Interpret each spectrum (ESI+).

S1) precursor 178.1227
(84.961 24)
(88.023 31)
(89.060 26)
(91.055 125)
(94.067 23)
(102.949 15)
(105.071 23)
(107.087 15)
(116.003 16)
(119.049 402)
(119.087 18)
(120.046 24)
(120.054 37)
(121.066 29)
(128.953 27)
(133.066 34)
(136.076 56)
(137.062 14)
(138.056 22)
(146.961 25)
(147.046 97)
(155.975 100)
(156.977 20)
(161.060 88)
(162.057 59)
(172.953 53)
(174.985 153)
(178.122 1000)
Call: The ion is C11H16NO+. Observed at 2.9 min.
Annotated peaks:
178.122 = C11H16NO+ (precursor)
136.076 = C8H10NO+
120.046 = C7H6NO+
119.049 = C8H7O+
91.055 = C7H7+
Chance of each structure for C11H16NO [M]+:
trimethyl(phenacyl)azanium, C[N+](C)(C)CC(=O)c1ccccc1 0.15
[(E)-2-(4-hydroxyphenyl)ethenyl]-trimethylazanium, C[N+](C)(C)C=Cc1ccc(O)cc1 0.05
trimethyl-(4-methylbenzoyl)azanium, Cc1ccc(C(=O)[N+](C)(C)C)cc1 0.03
something else 0.77

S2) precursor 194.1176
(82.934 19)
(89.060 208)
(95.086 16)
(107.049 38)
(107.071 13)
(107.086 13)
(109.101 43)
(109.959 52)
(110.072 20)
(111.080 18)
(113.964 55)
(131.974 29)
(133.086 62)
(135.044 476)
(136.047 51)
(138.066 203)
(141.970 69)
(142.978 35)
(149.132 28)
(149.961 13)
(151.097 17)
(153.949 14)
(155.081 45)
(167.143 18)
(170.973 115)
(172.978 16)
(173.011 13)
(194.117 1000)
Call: The ion is C11H16NO2+. Observed at 2.9 min.
Annotated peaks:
194.117 = C11H16NO2+ (precursor)
135.044 = C8H7O2+
109.101 = C8H13+
107.049 = C7H7O+

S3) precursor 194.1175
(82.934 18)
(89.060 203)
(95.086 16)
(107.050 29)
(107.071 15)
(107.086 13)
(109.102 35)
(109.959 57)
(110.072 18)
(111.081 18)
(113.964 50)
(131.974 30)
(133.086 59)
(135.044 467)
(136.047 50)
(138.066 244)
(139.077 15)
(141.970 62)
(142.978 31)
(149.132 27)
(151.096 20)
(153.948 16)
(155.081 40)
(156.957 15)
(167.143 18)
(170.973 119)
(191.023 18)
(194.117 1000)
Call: The ion is C11H16NO2+. Observed at 2.7 min.
Annotated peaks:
194.117 = C11H16NO2+ (precursor)
135.044 = C8H7O2+
109.102 = C8H13+
107.050 = C7H7O+

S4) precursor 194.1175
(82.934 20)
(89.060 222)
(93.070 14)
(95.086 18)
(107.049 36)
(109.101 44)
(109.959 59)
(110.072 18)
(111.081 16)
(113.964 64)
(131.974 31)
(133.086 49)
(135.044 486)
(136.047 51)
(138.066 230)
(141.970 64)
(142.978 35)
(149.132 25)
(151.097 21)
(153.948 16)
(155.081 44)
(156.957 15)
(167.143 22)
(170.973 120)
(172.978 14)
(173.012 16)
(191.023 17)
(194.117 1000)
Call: The ion is C11H16NO2+. Observed at 2.8 min.
Annotated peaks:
194.117 = C11H16NO2+ (precursor)
135.044 = C8H7O2+
109.101 = C8H13+
107.049 = C7H7O+

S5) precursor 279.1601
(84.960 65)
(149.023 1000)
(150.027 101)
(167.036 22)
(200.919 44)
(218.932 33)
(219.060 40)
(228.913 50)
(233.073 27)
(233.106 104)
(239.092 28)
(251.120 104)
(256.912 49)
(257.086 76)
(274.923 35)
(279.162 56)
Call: The ion is C16H23O4+. Likely class: Benzene and substituted derivatives. Observed at 3.1 min.
Annotated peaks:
279.162 = C16H23O4+ (precursor)
149.023 = C8H5O3+
Chance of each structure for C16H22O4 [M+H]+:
Diisobutyl phthalate, CC(C)COC(=O)c1ccccc1C(=O)OCC(C)C 0.09
Dibutyl phthalate, CCCCOC(=O)c1ccccc1C(=O)OCCCC 0.04
something else 0.87

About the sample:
Mass spectrometer: Q Exactive
Run type: blank
Title: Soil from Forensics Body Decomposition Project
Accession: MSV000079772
